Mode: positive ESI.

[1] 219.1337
60.0463, 9.4; 72.0820, 4.1; 86.0964, 100.0 = C5H12N+; 87.0994, 6.3; 128.1080, 3.4; 130.0650, 9.3 = C9H8N+ (H11NO4 lost);
132.0442, 9.7; 132.1017, 40.4 = C6H14NO2+ (C3H5NO2 lost); 157.0748, 5.8; 158.0607, 12.2; 173.1276, 12.3 = C8H17N2O2+ (CH2O2 lost)
Assignment: Ion C9H19N2O4+, likely [M+H]+ of C9H18N2O4; structure open. Confidence 0.99. tR 0.5 min.
Chance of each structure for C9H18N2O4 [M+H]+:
Serylleucine, CC(C)CC(NC(=O)C(N)CO)C(=O)O (0.30)
Ser-Ile, CCC(C)C(NC(=O)C(N)CO)C(=O)O (0.06)
none of these (0.64)

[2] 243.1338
84.0445, 16.8 = C4H6NO+; 84.0803, 8.5 = C5H10N+; 86.0591, 5.8 = C4H8NO+; 86.0963, 29.7 = C5H12N+; 103.0545, 12.7 = C8H7+; 110.0233, 5.3 = C5H4NO2+;
113.0364, 4.4; 113.1069, 11.7 = C6H13N2+; 116.0706, 7.0 = C5H10NO2+; 120.0802, 100.0 = C8H10N+; 121.0838, 9.6; 132.1020, 12.7 = C6H14NO2+;
141.1025, 21.7 = C7H13N2O+; 143.1184, 5.1 = C7H15N2O+; 152.1415, 7.2; 166.0859, 12.3 = C9H12NO2+ (C2H7NO2 lost); 197.1644, 7.4; 225.1602, 10.5
Assignment: The ion is C11H19N2O4+. Confidence 0.93. tR 0.7 min.

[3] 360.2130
70.0659, 18.6 = C4H8N+; 72.0813, 23.3 = C4H10N+; 84.0811, 55.9 = C5H10N+; 86.0605, 10.5 = C4H8NO+; 86.0966, 95.6 = C5H12N+; 116.0702, 55.3 = C5H10NO2+;
117.0734, 17.4; 129.1018, 65.3 = C6H13N2O+; 130.0505, 11.0 = C5H8NO3+; 136.0752, 100.0 = C8H10NO+; 137.0784, 47.1; 143.1175, 12.3 = C7H15N2O+;
148.0607, 27.9 = C5H10NO4+; 175.1191, 16.3; 183.1488, 22.8 = C10H19N2O+; 185.1651, 47.7 = C10H21N2O+; 247.1281, 16.0 = C10H19N2O5+; 280.1366, 20.3
Assignment: Ion C16H30N3O6+, likely [M+H]+ of C16H29N3O6; structure open. Confidence 0.95. tR 0.7 min.

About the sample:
Organism: Bacteroides thetaiotaomicron
Acquired on: impact HD
Study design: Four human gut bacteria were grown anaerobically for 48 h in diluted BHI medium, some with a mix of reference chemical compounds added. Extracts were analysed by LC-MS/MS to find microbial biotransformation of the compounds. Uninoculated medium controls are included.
Extract: methanol-water (1:1)
Time: 48 h
Material: bacterial culture
Setting: anaerobic
Treatment: reference chemical compound mix
Strain: VPI-5482
Medium: diluted BHI
Data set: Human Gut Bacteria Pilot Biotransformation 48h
